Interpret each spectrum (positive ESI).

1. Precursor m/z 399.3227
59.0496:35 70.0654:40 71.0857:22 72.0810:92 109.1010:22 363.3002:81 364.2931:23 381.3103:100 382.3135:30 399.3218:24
Ion C22H43N2O4+, likely [M+H]+ of C22H42N2O4; structure open. Estimated probability 0.90. RT = 3.5 min

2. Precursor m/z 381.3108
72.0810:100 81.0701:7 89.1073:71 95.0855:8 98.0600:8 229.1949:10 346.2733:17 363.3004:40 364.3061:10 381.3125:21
Composition C22H41N2O3+; not identified further. Estimated probability 1.00. RT = 3.5 min

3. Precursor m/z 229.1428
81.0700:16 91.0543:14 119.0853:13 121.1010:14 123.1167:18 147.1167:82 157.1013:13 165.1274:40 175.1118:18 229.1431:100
C12H20O4, [M+H]+: FA 12:2;O2 or an isomer (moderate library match). Compound class: fatty acid. RT = 3.5 min

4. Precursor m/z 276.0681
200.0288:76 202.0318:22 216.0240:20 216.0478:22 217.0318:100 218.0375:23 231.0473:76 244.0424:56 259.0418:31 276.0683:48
Main product ions: 259.0418 C14H11O3S+, 244.0424 C13H10NO2S+, 231.0473 C13H11O2S+, 217.0318 C12H9O2S+, 216.0478 C12H10NOS+. Composition C14H14NO3S+; not identified further. Estimated probability 0.90. RT = 3.6 min

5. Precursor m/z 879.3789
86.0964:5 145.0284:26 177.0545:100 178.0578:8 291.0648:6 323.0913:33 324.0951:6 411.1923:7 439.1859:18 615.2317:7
Unassigned. RT = 3.5 min

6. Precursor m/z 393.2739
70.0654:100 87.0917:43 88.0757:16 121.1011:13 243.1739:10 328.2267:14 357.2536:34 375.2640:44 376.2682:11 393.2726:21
Ion C22H37N2O4+, likely [M+H]+ of C22H36N2O4; structure open. Estimated probability 0.84. RT = 3.5 min

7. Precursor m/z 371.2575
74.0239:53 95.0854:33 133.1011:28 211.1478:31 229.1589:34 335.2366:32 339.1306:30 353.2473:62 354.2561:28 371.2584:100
Composition C24H35O3+; not identified further. Likely class: Steroids and steroid derivatives. Possibly formed in the source. Estimated probability 1.00. RT = 3.5 min

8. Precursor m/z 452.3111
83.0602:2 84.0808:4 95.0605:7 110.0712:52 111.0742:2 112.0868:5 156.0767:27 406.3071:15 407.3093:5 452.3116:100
Assigned ions: 406.3071 C23H40N3O3+, 156.0767 C6H10N3O2+, 110.0712 C5H8N3+, 95.0605 C5H7N2+. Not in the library, but it fragments like FA 18:2 amide of histidine offset by +34.0055 = +H2O2. Likely C24H41N3O5, observed as [M+H]+. The link is tentative. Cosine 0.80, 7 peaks. RT = 3.5 min

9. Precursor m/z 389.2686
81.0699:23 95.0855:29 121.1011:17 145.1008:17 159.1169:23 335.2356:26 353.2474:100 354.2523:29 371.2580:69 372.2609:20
Composition C24H37O4+; not identified further. Likely class: Steroids and steroid derivatives. Estimated probability 1.00. RT = 3.4 min

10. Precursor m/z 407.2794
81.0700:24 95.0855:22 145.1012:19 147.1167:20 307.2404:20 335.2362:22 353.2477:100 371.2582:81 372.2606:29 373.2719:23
Tentative: 3-alpha-7-beta-12-keto (C24H38O5, [M+H]+), CC(CCC(=O)O)C1CCC2C3C(O)CC4CC(O)CCC4(C)C3CC(=O)C12C, or a close isomer. Belongs to Steroids and steroid derivatives. RT = 3.6 min

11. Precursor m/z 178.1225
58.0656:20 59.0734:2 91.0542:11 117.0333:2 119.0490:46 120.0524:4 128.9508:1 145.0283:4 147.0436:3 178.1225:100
Fragment formulas: 119.0490 C8H7O+, 91.0542 C7H7+, 58.0656 C3H8N+. Composition C11H16NO+; not identified further. Likely class: Benzene and substituted derivatives. Estimated probability 1.00. RT = 3.4 min.
Chance of each structure for C11H16NO [M]+: (3-formylphenyl)methyl-trimethylazanium, C[N+](C)(C)Cc1cccc(C=O)c1 (0.34); (2-formylphenyl)methyl-trimethylazanium, C[N+](C)(C)Cc1ccccc1C=O (0.27); trimethyl(phenacyl)azanium, C[N+](C)(C)CC(=O)c1ccccc1 (0.16); (4-formylphenyl)methyl-trimethylazanium, C[N+](C)(C)Cc1ccc(C=O)cc1 (0.04); not listed (0.19)

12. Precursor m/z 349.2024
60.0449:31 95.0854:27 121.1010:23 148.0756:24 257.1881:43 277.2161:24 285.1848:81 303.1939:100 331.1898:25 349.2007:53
Ion C20H29O5+, likely [M+H]+ of C20H28O5; structure open. Estimated probability 0.95. RT = 3.3 min.
Chance of each structure for C20H28O5 [M+H]+: Gibberellin A53, C=C1CC23CC1(O)CCC2C1(C)CCCC(C)(C(=O)O)C1C3C(=O)O (0.09); C=C1CC23CC1CCC2C1(CO)CCCC(C)(C(=O)O)C1C3C(=O)O (0.07); C=C1CC2(C=O)CC1CCC2C1(C)CCCC(C)(C(=O)O)C1C(=O)O (0.03); not listed (0.81)

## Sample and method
Organism: Mus musculus
Instrument: Q Exactive
Method: C18 UHPLC, Q Exactive, positive mode
Strain: C57BL/6N
Material: feces
Data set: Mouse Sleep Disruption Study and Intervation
